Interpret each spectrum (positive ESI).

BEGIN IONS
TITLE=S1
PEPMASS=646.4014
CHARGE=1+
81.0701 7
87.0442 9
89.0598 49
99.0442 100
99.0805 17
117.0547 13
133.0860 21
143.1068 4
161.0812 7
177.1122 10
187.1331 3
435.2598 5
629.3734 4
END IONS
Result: Fragments: 177.1122 C8H17O4+, 133.0860 C6H13O3+, 117.0547 C5H9O3+, 99.0805 C6H11O+, 99.0442 C5H7O2+, 89.0598 C4H9O2+. Ion C29H60NO14+, likely [M+NH4]+ of C29H56O14; structure open. Retention time: 6.7 min.
Structure candidates for C29H56O14 [M+NH4]+, most likely first: C#CCOCCOCCOCCOCCOCCOCCOCCOCCOCCOCCOCCOCCOCCO, p=0.21; not listed, p=0.79

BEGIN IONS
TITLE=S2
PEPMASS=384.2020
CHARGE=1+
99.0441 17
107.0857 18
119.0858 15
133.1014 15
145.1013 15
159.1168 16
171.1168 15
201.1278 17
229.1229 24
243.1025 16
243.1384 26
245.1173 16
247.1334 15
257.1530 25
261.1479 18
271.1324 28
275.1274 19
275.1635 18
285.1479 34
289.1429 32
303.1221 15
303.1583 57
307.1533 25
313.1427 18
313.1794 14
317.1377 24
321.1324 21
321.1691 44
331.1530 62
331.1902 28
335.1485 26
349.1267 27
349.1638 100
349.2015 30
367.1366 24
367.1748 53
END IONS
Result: Main product ions: 367.1748 C19H27O7+, 349.1638 C19H25O6+, 321.1691 C18H25O5+, 285.1479 C18H21O3+. Ion C19H30NO7+, likely [M+NH4]+ of C19H26O7; structure open. Retention time: 6.8 min.

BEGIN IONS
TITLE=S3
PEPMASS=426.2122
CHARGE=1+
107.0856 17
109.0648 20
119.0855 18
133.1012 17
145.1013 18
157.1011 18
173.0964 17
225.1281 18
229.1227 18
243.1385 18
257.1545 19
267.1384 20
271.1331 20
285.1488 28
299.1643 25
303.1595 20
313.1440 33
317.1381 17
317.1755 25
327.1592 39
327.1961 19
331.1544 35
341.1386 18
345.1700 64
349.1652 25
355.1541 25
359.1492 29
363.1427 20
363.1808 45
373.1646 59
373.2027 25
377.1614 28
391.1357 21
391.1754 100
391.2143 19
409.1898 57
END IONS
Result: Ion C21H32NO8+, likely [M+NH4]+ of C21H28O8; structure open. Retention time: 6.8 min.

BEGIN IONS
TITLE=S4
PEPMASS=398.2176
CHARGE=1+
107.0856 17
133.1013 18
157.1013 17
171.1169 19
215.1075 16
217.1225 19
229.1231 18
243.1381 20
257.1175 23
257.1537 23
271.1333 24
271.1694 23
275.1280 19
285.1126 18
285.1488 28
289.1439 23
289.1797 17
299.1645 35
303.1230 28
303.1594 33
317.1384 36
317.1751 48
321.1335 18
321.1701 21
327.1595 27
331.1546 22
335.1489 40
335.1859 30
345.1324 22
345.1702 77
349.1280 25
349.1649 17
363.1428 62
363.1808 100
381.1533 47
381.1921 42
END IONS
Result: Ion C20H32NO7+, likely [M+NH4]+ of C20H28O7; structure open. Retention time: 6.8 min.

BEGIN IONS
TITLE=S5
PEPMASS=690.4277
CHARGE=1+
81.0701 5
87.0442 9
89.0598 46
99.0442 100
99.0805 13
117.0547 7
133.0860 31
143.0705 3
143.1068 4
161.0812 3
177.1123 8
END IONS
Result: Fragment formulas: 133.0860 C6H13O3+, 99.0805 C6H11O+, 99.0442 C5H7O2+, 89.0598 C4H9O2+. Ion C31H64NO15+, likely [M+NH4]+ of C31H60O15; structure open. Retention time: 6.9 min.
Structure candidates for C31H60O15 [M+NH4]+, most likely first: C#CCOCCOCCOCCOCCOCCOCCOCCOCCOCCOCCOCCOCCOCCOCCO, p=0.19; C=CC(=O)OCCOCCOCCOCCOCCOCCOCCOCCOCCOCCOCCOCCOCCOCC, p=0.06; not listed, p=0.75

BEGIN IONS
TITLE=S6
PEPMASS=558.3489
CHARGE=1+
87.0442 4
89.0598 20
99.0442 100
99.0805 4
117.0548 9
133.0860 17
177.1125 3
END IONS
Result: Fragments: 99.0442 C5H7O2+, 89.0598 C4H9O2+. Ion C25H52NO12+, likely [M+NH4]+ of C25H48O12; structure open. Retention time: 6.9 min.

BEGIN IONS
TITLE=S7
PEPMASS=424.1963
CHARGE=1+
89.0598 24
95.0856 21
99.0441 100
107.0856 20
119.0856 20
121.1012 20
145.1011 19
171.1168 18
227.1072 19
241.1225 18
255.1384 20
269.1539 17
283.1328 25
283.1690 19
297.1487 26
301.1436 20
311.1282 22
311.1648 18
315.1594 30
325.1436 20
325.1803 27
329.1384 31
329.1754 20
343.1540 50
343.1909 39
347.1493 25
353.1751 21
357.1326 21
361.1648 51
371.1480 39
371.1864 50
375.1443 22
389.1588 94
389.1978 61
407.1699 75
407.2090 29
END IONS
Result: Ion C21H30NO8+, likely [M+NH4]+ of C21H26O8; structure open. Retention time: 6.8 min.

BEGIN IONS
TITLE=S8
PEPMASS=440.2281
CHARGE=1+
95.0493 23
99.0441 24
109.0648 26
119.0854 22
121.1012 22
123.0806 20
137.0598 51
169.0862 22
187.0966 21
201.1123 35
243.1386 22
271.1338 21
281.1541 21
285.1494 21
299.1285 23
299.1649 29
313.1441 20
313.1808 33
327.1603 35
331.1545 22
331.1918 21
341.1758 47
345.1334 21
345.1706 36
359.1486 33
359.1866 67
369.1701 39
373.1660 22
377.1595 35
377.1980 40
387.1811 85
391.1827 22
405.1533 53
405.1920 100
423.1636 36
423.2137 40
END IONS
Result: Fragment formulas: 405.1920 C22H29O7+, 387.1811 C22H27O6+, 359.1866 C21H27O5+, 137.0598 C8H9O2+. Ion C22H34NO8+, likely [M+NH4]+ of C22H30O8; structure open. Retention time: 6.8 min.

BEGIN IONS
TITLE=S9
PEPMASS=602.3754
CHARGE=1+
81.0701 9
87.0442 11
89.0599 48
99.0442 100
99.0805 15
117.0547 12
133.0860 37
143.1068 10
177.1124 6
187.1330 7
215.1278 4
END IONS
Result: Assigned ions: 99.0442 C5H7O2+, 89.0599 C4H9O2+. Ion C27H56NO13+, likely [M+NH4]+ of C27H52O13; structure open. Retention time: 6.9 min.

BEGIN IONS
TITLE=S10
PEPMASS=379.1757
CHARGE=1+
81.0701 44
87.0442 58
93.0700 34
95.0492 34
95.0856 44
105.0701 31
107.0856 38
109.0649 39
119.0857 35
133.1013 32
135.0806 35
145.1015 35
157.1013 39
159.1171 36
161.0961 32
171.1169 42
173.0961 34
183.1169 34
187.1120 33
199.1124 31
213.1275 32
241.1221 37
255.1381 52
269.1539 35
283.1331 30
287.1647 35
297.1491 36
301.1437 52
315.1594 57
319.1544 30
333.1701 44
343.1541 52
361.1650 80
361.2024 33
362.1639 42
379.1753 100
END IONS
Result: Assigned ions: 361.1650 C20H25O6+, 343.1541 C20H23O5+, 315.1594 C19H23O4+, 301.1437 C18H21O4+, 255.1381 C17H19O2+, 87.0442 C4H7O2+. Ion formula C20H27O7+; adduct and structure open. Retention time: 6.7 min.

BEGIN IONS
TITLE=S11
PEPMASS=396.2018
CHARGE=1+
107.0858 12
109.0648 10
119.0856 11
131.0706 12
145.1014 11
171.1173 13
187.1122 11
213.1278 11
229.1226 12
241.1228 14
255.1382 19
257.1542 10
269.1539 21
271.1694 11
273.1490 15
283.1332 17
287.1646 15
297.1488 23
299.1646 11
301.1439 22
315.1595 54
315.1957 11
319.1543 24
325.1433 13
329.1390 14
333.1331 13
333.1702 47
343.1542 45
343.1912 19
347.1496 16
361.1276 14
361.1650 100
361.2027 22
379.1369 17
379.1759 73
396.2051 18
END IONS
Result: Ion C20H30NO7+, likely [M+NH4]+ of C20H26O7; structure open. Retention time: 6.8 min.

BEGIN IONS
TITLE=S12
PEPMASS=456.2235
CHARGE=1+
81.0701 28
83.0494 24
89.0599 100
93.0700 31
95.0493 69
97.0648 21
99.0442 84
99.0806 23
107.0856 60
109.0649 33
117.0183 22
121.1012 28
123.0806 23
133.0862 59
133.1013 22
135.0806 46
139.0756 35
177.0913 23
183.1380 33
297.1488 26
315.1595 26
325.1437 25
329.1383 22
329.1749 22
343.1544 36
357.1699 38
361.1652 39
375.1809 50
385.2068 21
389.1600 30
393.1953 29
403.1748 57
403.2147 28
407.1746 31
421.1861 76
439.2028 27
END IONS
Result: Fragment formulas: 421.1861 C22H29O8+, 99.0442 C5H7O2+, 95.0493 C6H7O+, 89.0599 C4H9O2+. Ion C22H34NO9+, likely [M+NH4]+ of C22H30O9; structure open. Retention time: 6.9 min.

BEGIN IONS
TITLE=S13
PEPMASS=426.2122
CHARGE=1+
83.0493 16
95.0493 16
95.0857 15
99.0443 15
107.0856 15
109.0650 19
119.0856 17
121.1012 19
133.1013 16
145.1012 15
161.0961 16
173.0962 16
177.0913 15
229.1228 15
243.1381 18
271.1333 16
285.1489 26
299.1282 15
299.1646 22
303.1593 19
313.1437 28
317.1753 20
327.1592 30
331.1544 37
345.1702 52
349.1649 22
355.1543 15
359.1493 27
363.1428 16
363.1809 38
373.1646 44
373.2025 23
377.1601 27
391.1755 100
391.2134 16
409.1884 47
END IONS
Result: Fragment formulas: 391.1755 C21H27O7+, 373.1646 C21H25O6+, 363.1809 C20H27O6+, 345.1702 C20H25O5+, 331.1544 C19H23O5+, 327.1592 C20H23O4+. Ion C21H32NO8+, likely [M+NH4]+ of C21H28O8; structure open. Retention time: 6.9 min.

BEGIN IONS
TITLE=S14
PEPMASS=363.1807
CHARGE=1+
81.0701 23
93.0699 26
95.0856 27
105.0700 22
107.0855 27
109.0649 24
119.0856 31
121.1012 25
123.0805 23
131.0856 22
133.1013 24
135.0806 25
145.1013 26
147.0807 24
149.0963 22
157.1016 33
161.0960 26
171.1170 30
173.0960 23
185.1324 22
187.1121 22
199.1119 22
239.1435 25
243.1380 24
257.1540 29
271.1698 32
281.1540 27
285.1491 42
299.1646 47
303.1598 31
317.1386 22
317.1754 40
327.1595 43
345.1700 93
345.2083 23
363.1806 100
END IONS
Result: Assigned ions: 345.1700 C20H25O5+, 327.1595 C20H23O4+, 299.1646 C19H23O3+. Ion formula C20H27O6+; adduct and structure open. Retention time: 6.9 min.

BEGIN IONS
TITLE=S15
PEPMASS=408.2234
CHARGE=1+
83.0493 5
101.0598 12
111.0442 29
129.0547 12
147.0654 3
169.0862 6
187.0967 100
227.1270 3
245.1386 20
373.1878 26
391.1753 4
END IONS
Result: Ion C18H34NO9+, likely [M+NH4]+ of C18H30O9; structure open. Class: Carboxylic acids and derivatives. Retention time: 6.9 min.
Structure candidates for C18H30O9 [M+NH4]+, most likely first: CC(COC(=O)CCCCC(=O)O)OCC(C)OC(=O)CCCCC(=O)O, p=0.19; CC(COCC(C)OC(=O)CCCCC(=O)O)OC(=O)CCCCC(=O)O (in silico), p=0.08; not listed, p=0.73

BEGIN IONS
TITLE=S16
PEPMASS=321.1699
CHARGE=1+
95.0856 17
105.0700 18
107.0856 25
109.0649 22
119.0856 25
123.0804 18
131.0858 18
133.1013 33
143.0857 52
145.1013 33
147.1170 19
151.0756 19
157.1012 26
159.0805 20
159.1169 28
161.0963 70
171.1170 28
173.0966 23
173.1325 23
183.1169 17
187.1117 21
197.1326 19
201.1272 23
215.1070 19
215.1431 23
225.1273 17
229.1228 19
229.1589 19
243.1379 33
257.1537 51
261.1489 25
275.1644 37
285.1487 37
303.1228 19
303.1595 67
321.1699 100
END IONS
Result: Ion formula C18H25O5+; adduct and structure open. Retention time: 6.7 min.

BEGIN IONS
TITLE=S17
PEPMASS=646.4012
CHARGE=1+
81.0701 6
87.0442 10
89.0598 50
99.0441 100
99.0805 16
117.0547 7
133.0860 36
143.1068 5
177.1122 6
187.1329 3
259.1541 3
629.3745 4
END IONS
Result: Ion C29H60NO14+, likely [M+NH4]+ of C29H56O14; structure open. Class: Carboxylic acids and derivatives. Retention time: 6.8 min.
Structure candidates for C29H56O14 [M+NH4]+, most likely first: C#CCOCCOCCOCCOCCOCCOCCOCCOCCOCCOCCOCCOCCOCCO, p=0.21; not listed, p=0.79

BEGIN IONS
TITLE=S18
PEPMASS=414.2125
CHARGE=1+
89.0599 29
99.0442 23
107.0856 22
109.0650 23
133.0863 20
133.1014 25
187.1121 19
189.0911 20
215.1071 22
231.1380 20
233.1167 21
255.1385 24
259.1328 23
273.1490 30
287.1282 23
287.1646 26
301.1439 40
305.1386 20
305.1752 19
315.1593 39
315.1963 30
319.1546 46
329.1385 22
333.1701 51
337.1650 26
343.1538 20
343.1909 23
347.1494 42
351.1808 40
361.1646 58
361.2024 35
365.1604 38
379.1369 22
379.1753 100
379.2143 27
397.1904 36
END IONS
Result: Ion C20H32NO8+, likely [M+NH4]+ of C20H28O8; structure open. Retention time: 6.9 min.

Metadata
Source given for the study: environmental samples
Mass spectrometer: Q Exactive
Study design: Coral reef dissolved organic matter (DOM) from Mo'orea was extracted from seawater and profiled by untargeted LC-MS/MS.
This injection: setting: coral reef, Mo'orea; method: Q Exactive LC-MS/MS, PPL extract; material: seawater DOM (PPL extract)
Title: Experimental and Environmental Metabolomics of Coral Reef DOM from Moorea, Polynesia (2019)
